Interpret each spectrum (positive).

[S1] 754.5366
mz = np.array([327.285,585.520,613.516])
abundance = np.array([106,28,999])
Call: Ion formula C42H77NO8P+; adduct and structure open. tR 403 s.
Peaks: m/z 613.516 C40H69O4+ loss of C2H8NO4P

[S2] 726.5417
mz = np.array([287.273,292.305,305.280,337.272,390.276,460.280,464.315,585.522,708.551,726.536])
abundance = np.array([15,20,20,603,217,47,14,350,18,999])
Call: [M+H]+ of C41H76NO7P. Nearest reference: PE O-36:4; the fit is partial. Only the total of carbons and double bonds is known. tR 411 s.
Peaks: m/z 726.536 precursor | m/z 585.522 C39H69O3+ loss of C2H8NO4P | m/z 464.315 C23H47NO6P+ | m/z 460.280 C23H43NO6P+ | m/z 337.272 C21H37O3+ | m/z 287.273 C21H35+

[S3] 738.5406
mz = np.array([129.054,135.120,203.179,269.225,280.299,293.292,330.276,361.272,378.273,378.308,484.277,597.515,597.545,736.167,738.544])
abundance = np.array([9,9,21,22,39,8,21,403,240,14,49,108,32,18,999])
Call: Ion formula C42H77NO7P+; adduct and structure open. Likely class: Glycerophospholipids. tR 421 s.
Peaks: m/z 738.544 precursor | m/z 361.272 C23H37O3+ | m/z 280.299 C19H38N+ | m/z 269.225 C20H29+ | m/z 203.179 C15H23+

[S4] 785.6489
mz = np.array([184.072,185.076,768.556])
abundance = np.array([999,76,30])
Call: Lipid SM 40:2;O2 (C45H89N2O6P, [M+H]+); chains and positions are not fixed. tR 419 s.
Peaks: m/z 184.072 C5H15NO4P+

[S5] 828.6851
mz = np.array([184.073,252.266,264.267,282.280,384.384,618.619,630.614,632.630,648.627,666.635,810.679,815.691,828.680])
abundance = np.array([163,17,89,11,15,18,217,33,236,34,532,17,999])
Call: Level 4: C48H93NO9 | [M+H]+. tR 494 s.
Peaks: m/z 810.679 C48H92NO8+ loss of H2O | m/z 666.635 C42H84NO4+ loss of C6H10O5 | m/z 648.627 C42H82NO3+ loss of C6H12O6 | m/z 632.630 C42H82NO2+ loss of C6H12O7 | m/z 630.614 C42H80NO2+ loss of C6H14O7 | m/z 264.267 C18H34N+ | m/z 184.073 C9H12O4+•

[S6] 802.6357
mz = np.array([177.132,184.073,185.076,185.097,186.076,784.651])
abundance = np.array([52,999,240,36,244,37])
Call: Likely formula C45H88NO8P ([M+H]+, ion C45H89NO8P+). Likely class: Glycerophospholipids. tR 447 s.
Peaks: m/z 184.073 C5H15NO4P+

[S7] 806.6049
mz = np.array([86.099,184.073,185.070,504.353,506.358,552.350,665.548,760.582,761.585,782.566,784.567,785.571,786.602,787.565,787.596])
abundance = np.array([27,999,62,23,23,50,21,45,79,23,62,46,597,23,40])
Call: Level 4: C47H85NO7P+. tR 409 s.
Peaks: m/z 761.585 C46H82O6P+ loss of CH3NO | m/z 184.073 C5H15NO4P+

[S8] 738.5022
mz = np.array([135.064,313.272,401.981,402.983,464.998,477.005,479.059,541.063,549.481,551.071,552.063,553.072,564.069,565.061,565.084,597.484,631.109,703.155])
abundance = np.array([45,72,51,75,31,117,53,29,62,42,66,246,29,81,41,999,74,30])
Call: phosphatidylethanolamine; PE 36:5; C41H72NO8P; [M+H]+. tR 362 s.
Peaks: m/z 313.272 C19H37O3+

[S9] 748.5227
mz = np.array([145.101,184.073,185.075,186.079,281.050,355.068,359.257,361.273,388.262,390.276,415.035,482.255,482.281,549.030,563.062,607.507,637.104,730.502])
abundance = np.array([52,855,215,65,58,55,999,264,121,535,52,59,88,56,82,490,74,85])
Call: Ion formula C43H75NO7P+; adduct and structure open. Likely class: Glycerophospholipids. tR 385 s.
Peaks: m/z 607.507 C41H67O3+ loss of C2H8NO4P | m/z 390.276 C20H41NO4P+ | m/z 361.273 C23H37O3+ | m/z 359.257 C23H35O3+ | m/z 184.073 C5H15NO4P+ | m/z 145.101 C11H13+

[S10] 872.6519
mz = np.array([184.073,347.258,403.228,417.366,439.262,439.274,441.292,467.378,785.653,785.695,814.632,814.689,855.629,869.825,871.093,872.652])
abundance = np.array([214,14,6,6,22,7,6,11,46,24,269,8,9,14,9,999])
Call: [M+H]+ of PC O-44:8, C52H90NO7P (rule-based lipid annotation). Only the total of carbons and double bonds is known. tR 440 s.
Peaks: m/z 872.652 precursor | m/z 347.258 C22H35O3+ | m/z 184.073 C5H15NO4P+

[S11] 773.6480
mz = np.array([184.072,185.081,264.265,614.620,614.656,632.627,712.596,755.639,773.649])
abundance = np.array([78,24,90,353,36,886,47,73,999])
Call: Ion formula C44H90N2O6P+; adduct and structure open. Likely class: Organic phosphoric acids and derivatives. tR 497 s.
Peaks: m/z 773.649 precursor | m/z 755.639 C44H88N2O5P+ loss of H2O | m/z 712.596 C42H83NO5P+ loss of C2H7NO | m/z 614.656 C43H84N+ loss of CH6NO6P | m/z 614.620 C42H80NO+ loss of C2H10NO5P

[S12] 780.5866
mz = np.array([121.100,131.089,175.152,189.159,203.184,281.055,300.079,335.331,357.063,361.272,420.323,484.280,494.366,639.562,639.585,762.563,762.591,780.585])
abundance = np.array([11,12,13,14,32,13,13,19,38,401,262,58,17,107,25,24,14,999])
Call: Likely formula C45H82NO7P ([M+H]+, ion C45H83NO7P+). Likely class: Glycerophospholipids. tR 471 s.
Peaks: m/z 780.585 precursor | m/z 639.585 C40H80O3P+ loss of C5H3NO4 | m/z 484.280 C25H43NO6P+ | m/z 361.272 C23H37O3+ | m/z 335.331 C23H43O+

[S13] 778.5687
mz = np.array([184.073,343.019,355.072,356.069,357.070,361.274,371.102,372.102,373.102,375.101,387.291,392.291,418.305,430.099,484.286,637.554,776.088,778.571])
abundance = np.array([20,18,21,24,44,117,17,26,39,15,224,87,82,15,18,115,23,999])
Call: Ion formula C45H81NO7P+; adduct and structure open. Likely class: Glycerophospholipids. tR 444 s.
Peaks: m/z 778.571 precursor | m/z 637.554 C43H73O3+ loss of C2H8NO4P | m/z 418.305 C22H45NO4P+ | m/z 392.291 C20H43NO4P+ | m/z 387.291 C25H39O3+ | m/z 361.274 C23H37O3+ | m/z 184.073 C5H15NO4P+

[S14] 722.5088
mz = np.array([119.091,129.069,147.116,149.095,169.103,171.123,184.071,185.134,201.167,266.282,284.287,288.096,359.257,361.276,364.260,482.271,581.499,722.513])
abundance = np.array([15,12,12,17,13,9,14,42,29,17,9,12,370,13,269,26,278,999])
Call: Ion formula C41H73NO7P+; adduct and structure open. tR 382 s.
Peaks: m/z 722.513 precursor | m/z 364.260 C18H39NO4P+ | m/z 359.257 C23H35O3+ | m/z 266.282 C18H36N+ | m/z 185.134 C14H17+ | m/z 149.095 C10H13O+

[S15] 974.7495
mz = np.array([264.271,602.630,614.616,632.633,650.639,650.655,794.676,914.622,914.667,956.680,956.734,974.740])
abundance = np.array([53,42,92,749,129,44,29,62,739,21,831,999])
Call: C54H103NO13, [M+H]+: Hex2Cer 18:1;O2/24:0 or an isomer (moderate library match). Double-bond positions are not determined. (dihexosylceramide). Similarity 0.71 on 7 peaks. tR 490 s.
Peaks: m/z 974.740 precursor | m/z 956.734 C54H102NO12+ loss of H2O | m/z 632.633 C42H82NO2+

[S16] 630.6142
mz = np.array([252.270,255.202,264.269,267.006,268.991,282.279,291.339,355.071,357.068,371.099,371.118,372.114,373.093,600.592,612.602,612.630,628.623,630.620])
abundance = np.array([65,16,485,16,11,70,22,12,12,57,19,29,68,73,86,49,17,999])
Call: Ion formula C42H80NO2+; adduct and structure open. Likely class: Sphingolipids. tR 513 s.
Peaks: m/z 630.620 precursor | m/z 282.279 C18H36NO+ | m/z 264.269 C18H34N+ | m/z 252.270 C17H34N+

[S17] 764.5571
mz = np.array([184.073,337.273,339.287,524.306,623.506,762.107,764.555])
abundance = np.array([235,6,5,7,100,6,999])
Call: ether phosphatidylcholine; PC O-36:6; C44H78NO7P; [M+H]+. Sum composition; the individual chains are not resolved. tR 365 s.
Peaks: m/z 764.555 precursor | m/z 623.506 C41H67O4+ loss of C3H12NO3P | m/z 184.073 C5H15NO4P+

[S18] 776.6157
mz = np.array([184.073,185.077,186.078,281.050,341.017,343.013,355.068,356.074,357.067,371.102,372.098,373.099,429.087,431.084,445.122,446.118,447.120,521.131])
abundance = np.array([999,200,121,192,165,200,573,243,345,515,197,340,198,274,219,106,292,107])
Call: PC 35:0, C43H86NO8P, [M+H]+; phosphatidylcholine by its class-specific fragments. Sum composition; the individual chains are not resolved. tR 447 s.
Peaks: m/z 184.073 C5H15NO4P+

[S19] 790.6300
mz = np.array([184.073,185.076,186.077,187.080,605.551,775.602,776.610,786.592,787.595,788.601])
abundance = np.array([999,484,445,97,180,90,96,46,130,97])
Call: [M+H]+ of PC 36:0, C44H88NO8P (rule-based lipid annotation). Only the total of carbons and double bonds is known. tR 416 s.
Peaks: m/z 605.551 C39H73O4+ loss of C5H16NO4P | m/z 186.077 C8H12NO4+ | m/z 184.073 C5H15NO4P+

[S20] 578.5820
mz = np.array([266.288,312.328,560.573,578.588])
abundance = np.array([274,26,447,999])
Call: Ion formula C38H76NO2+; adduct and structure open. tR 489 s.
Candidates for C38H75NO2 [M+H]+, with the chance of each: N-[(E,2S,3R)-3-hydroxyoctadec-4-en-2-yl]icosanamide, CCCCCCCCCCCCCC=CC(O)C(C)NC(=O)CCCCCCCCCCCCCCCCCCC 0.30 | N-[(E,2R)-1-hydroxyoctadec-4-en-2-yl]icosanamide, CCCCCCCCCCCCCC=CCC(CO)NC(=O)CCCCCCCCCCCCCCCCCCC 0.05 | something else 0.65
Peaks: m/z 578.588 precursor | m/z 560.573 C38H74NO+ loss of H2O | m/z 312.328 C20H42NO+

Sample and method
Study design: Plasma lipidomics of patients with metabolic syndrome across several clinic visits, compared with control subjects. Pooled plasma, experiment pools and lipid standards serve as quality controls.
Run type: pooled QC
Dataset: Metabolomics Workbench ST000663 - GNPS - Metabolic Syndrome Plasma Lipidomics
